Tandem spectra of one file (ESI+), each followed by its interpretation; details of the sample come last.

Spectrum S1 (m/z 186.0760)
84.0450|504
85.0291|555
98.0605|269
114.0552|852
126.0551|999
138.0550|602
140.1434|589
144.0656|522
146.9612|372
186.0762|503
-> Ion formula C8H12NO4+; adduct and structure open. Observed at 1.3 min.
Fragment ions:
- 84.0450 = C4H6NO+
- 85.0291 = C4H5O2+
- 98.0605 = C5H8NO+ (C3H4O3 lost)
- 114.0552 = C5H8NO2+ (C3H4O2 lost)
- 126.0551 = C6H8NO2+ (C2H4O2 lost)
- 138.0550 = C7H8NO2+ (CH4O2 lost)
- 144.0656 = C6H10NO3+ (C2H2O lost)
- 186.0762 = C8H12NO4+ precursor

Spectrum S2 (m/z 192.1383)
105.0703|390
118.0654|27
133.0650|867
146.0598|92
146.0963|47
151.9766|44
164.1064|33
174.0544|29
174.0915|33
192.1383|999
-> Ion formula C12H18NO+; adduct and structure open. Observed at 1.3 min.
Fragment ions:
- 105.0703 = C8H9+ (C4H9NO lost)
- 133.0650 = C9H9O+ (C3H9N lost)
- 146.0963 = C10H12N+ (C2H6O lost)
- 192.1383 = C12H18NO+ precursor
Structure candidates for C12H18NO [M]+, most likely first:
- 27% (4-acetylphenyl)methyl-trimethylazanium, CC(=O)c1ccc(C[N+](C)(C)C)cc1
- 73% other

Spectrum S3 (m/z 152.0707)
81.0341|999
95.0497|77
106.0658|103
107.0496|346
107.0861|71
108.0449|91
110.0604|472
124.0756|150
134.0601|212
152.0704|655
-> Ion formula C8H10NO2+; adduct and structure open. Observed at 1.4 min.
Fragment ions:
- 81.0341 = C5H5O+ (C3H5NO lost)
- 95.0497 = C6H7O+ (C2H3NO lost)
- 106.0658 = C7H8N+ (CH2O2 lost)
- 107.0496 = C7H7O+ (CH3NO lost)
- 108.0449 = C6H6NO+ (C2H4O lost)
- 110.0604 = C6H8NO+ (C2H2O lost)
- 124.0756 = C7H10NO+ (CO lost)
- 134.0601 = C8H8NO+ (H2O lost)
- 152.0704 = C8H10NO2+ precursor

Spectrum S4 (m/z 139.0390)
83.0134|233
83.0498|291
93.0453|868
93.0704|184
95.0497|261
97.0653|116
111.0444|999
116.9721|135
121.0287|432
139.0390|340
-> Ion formula C7H7O3+; adduct and structure open. Observed at 1.6 min.
Fragment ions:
- 83.0134 = C4H3O2+ (C3H4O lost)
- 83.0498 = C5H7O+ (C2O2 lost)
- 95.0497 = C6H7O+ (CO2 lost)
- 111.0444 = C6H7O2+ (CO lost)
- 121.0287 = C7H5O2+ (H2O lost)
- 139.0390 = C7H7O3+ precursor

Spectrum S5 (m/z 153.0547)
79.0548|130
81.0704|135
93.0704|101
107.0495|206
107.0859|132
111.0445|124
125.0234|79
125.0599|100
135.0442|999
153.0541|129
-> Ion formula C8H9O3+; adduct and structure open. Observed at 1.7 min.
Fragment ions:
- 79.0548 = C6H7+ (C2H2O3 lost)
- 81.0704 = C6H9+ (C2O3 lost)
- 107.0495 = C7H7O+ (CH2O2 lost)
- 111.0445 = C6H7O2+ (C2H2O lost)
- 125.0234 = C6H5O3+ (C2H4 lost)
- 125.0599 = C7H9O2+ (CO lost)
- 135.0442 = C8H7O2+ (H2O lost)
- 153.0541 = C8H9O3+ precursor

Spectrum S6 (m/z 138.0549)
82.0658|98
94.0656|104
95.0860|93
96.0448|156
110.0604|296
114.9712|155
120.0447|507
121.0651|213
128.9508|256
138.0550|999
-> Ion formula C7H8NO2+; adduct and structure open. Observed at 1.7 min.
Fragment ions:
- 82.0658 = C5H8N+ (C2O2 lost)
- 94.0656 = C6H8N+ (CO2 lost)
- 96.0448 = C5H6NO+ (C2H2O lost)
- 110.0604 = C6H8NO+ (CO lost)
- 120.0447 = C7H6NO+ (H2O lost)
- 138.0550 = C7H8NO2+ precursor

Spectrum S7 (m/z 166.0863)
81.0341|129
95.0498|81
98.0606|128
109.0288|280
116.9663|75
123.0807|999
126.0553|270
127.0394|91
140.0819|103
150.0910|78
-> Ion formula C9H12NO2+; adduct and structure open. Observed at 1.7 min.
Fragment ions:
- 81.0341 = C5H5O+ (C4H7NO lost)
- 95.0498 = C6H7O+ (C3H5NO lost)
- 98.0606 = C5H8NO+ (C4H4O lost)
- 109.0288 = C6H5O2+ (C3H7N lost)
- 123.0807 = C8H11O+ (HNCO lost)
- 126.0553 = C6H8NO2+ (C3H4 lost)

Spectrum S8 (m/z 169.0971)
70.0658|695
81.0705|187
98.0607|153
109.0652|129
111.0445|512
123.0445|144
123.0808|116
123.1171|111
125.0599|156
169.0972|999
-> Ion formula C8H13N2O2+; adduct and structure open. Observed at 1.8 min.
Fragment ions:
- 70.0658 = C4H8N+ (C4H5NO2 lost)
- 81.0705 = C6H9+ (C2H4N2O2 lost)
- 98.0607 = C5H8NO+ (C3H5NO lost)
- 109.0652 = C7H9O+ (CH4N2O lost)
- 111.0445 = C6H7O2+ (C2H6N2 lost)
- 123.0445 = C7H7O2+ (CH6N2 lost)
- 125.0599 = C7H9O2+ (CH4N2 lost)
- 169.0972 = C8H13N2O2+ precursor

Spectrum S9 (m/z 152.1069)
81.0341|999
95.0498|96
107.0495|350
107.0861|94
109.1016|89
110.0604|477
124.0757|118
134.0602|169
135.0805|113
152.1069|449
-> Ion formula C9H14NO+; adduct and structure open. Observed at 2.0 min.
Fragment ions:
- 81.0341 = C5H5O+ (C4H9N lost)
- 95.0498 = C6H7O+ (C3H7N lost)
- 107.0495 = C7H7O+ (C2H7N lost)
- 107.0861 = C8H11+ (CH3NO lost)
- 109.1016 = C8H13+ (HNCO lost)
- 110.0604 = C6H8NO+ (C3H6 lost)
- 124.0757 = C7H10NO+ (C2H4 lost)
- 135.0805 = C9H11O+ (NH3 lost)
- 152.1069 = C9H14NO+ precursor

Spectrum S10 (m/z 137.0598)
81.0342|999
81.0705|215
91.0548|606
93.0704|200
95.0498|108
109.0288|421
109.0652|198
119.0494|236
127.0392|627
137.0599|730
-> Ion formula C8H9O2+; adduct and structure open. Observed at 2.0 min.
Fragment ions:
- 81.0342 = C5H5O+ (C3H4O lost)
- 81.0705 = C6H9+ (C2O2 lost)
- 91.0548 = C7H7+ (CH2O2 lost)
- 93.0704 = C7H9+ (CO2 lost)
- 95.0498 = C6H7O+ (C2H2O lost)
- 109.0288 = C6H5O2+ (C2H4 lost)
- 109.0652 = C7H9O+ (CO lost)
- 119.0494 = C8H7O+ (H2O lost)
- 137.0599 = C8H9O2+ precursor

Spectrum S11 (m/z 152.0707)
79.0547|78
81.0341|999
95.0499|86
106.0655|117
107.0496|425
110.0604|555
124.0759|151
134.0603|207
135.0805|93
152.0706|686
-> Ion formula C8H10NO2+; adduct and structure open. Observed at 2.1 min.
Fragment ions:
- 79.0547 = C6H7+ (C2H3NO2 lost)
- 81.0341 = C5H5O+ (C3H5NO lost)
- 95.0499 = C6H7O+ (C2H3NO lost)
- 106.0655 = C7H8N+ (CH2O2 lost)
- 107.0496 = C7H7O+ (CH3NO lost)
- 110.0604 = C6H8NO+ (C2H2O lost)
- 124.0759 = C7H10NO+ (CO lost)
- 134.0603 = C8H8NO+ (H2O lost)
- 152.0706 = C8H10NO2+ precursor

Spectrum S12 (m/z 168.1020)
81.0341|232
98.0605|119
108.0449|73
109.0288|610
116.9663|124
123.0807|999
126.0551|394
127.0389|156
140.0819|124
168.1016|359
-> Ion C9H14NO2+, likely [M+H]+ of C9H13NO2; structure open. Observed at 2.2 min.
Fragment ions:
- 81.0341 = C5H5O+ (C4H9NO lost)
- 98.0605 = C5H8NO+ (C4H6O lost)
- 108.0449 = C6H6NO+ (C3H8O lost)
- 109.0288 = C6H5O2+ (C3H9N lost)
- 123.0807 = C8H11O+ (CH3NO lost)
- 126.0551 = C6H8NO2+ (C3H6 lost)
- 168.1016 = C9H14NO2+ precursor

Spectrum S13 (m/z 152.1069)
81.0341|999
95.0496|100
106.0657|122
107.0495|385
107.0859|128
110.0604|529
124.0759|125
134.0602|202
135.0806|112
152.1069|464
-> Ion formula C9H14NO+; adduct and structure open. Observed at 2.6 min.
Fragment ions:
- 81.0341 = C5H5O+ (C4H9N lost)
- 95.0496 = C6H7O+ (C3H7N lost)
- 106.0657 = C7H8N+ (C2H6O lost)
- 107.0495 = C7H7O+ (C2H7N lost)
- 107.0859 = C8H11+ (CH3NO lost)
- 110.0604 = C6H8NO+ (C3H6 lost)
- 124.0759 = C7H10NO+ (C2H4 lost)
- 135.0806 = C9H11O+ (NH3 lost)
- 152.1069 = C9H14NO+ precursor

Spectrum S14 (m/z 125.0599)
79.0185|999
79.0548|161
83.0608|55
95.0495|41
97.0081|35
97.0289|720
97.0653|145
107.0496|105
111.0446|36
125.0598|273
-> Ion formula C7H9O2+; adduct and structure open. Observed at 2.7 min.
Fragment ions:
- 79.0185 = C5H3O+ (C2H6O lost)
- 79.0548 = C6H7+ (CH2O2 lost)
- 95.0495 = C6H7O+ (CH2O lost)
- 97.0289 = C5H5O2+ (C2H4 lost)
- 97.0653 = C6H9O+ (CO lost)
- 107.0496 = C7H7O+ (H2O lost)
- 125.0598 = C7H9O2+ precursor

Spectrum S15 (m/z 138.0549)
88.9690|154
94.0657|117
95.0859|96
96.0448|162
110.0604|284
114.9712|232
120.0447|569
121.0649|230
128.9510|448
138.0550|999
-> Ion formula C7H8NO2+; adduct and structure open. Observed at 2.9 min.
Fragment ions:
- 94.0657 = C6H8N+ (CO2 lost)
- 96.0448 = C5H6NO+ (C2H2O lost)
- 110.0604 = C6H8NO+ (CO lost)
- 120.0447 = C7H6NO+ (H2O lost)
- 138.0550 = C7H8NO2+ precursor

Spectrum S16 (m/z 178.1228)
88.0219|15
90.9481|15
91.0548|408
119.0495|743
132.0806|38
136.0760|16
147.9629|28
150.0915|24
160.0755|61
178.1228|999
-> Ion formula C11H16NO+; adduct and structure open. Observed at 7.2 min.
Fragment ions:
- 91.0548 = C7H7+ (C4H9NO lost)
- 119.0495 = C8H7O+ (C3H9N lost)
- 132.0806 = C9H10N+ (C2H6O lost)
- 178.1228 = C11H16NO+ precursor
Structure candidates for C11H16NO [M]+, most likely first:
- 12% [(E)-2-(4-hydroxyphenyl)ethenyl]-trimethylazanium, C[N+](C)(C)C=Cc1ccc(O)cc1
- 10% trimethyl(phenacyl)azanium, C[N+](C)(C)CC(=O)c1ccccc1
- 6% trimethyl-(4-methylbenzoyl)azanium, Cc1ccc(C(=O)[N+](C)(C)C)cc1
- 5% (2-formylphenyl)methyl-trimethylazanium, C[N+](C)(C)Cc1ccccc1C=O
- 67% other

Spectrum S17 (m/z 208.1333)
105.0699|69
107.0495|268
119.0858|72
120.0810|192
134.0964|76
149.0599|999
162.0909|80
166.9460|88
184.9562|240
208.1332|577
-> Ion formula C12H18NO2+; adduct and structure open. Observed at 7.2 min.
Fragment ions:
- 105.0699 = C8H9+
- 107.0495 = C7H7O+
- 119.0858 = C9H11+ (C3H7NO2 lost)
- 120.0810 = C8H10N+ (C4H8O2 lost)
- 134.0964 = C9H12N+ (C3H6O2 lost)
- 149.0599 = C9H9O2+ (C3H9N lost)
- 162.0909 = C10H12NO+ (C2H6O lost)
- 208.1332 = C12H18NO2+ precursor
Structure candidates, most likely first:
- 10% C[N+](C)(C)Cc1ccc(CC(=O)O)cc1 as [M]+ (in silico)
- 5% Phenylalanine betaine, C[N+](C)(C)C(Cc1ccccc1)C(=O)[O-] as [M]+
- 85% other

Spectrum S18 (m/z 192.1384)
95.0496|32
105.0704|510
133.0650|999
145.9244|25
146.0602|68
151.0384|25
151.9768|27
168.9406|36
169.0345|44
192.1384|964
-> Ion formula C12H18NO+; adduct and structure open. Observed at 7.3 min.
Fragment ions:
- 105.0704 = C8H9+ (C4H9NO lost)
- 133.0650 = C9H9O+ (C3H9N lost)
- 192.1384 = C12H18NO+ precursor
Structure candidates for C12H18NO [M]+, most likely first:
- 41% (4-acetylphenyl)methyl-trimethylazanium, CC(=O)c1ccc(C[N+](C)(C)C)cc1
- 59% other

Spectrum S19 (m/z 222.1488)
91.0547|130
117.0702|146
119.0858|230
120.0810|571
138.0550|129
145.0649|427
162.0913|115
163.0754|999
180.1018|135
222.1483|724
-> Ion formula C13H20NO2+; adduct and structure open. Observed at 7.5 min.
Fragment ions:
- 91.0547 = C7H7+
- 117.0702 = C9H9+
- 119.0858 = C9H11+
- 120.0810 = C8H10N+
- 138.0550 = C7H8NO2+ (C6H12 lost)
- 145.0649 = C10H9O+ (C3H11NO lost)
- 162.0913 = C10H12NO+ (C3H8O lost)
- 163.0754 = C10H11O2+ (C3H9N lost)
- 180.1018 = C10H14NO2+ (C3H6 lost)
- 222.1483 = C13H20NO2+ precursor

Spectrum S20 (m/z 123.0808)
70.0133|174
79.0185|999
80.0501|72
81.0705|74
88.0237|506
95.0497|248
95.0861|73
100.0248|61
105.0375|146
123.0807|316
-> Ion C8H11O+, likely [M+H]+ of C8H10O; structure open. Observed at 7.8 min.
Fragment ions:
- 79.0185 = C5H3O+ (C3H8 lost)
- 81.0705 = C6H9+ (C2H2O lost)
- 95.0497 = C6H7O+ (C2H4 lost)
- 95.0861 = C7H11+ (CO lost)
- 123.0807 = C8H11O+ precursor

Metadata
MS platform: Q Exactive
Run type: blank
Dataset: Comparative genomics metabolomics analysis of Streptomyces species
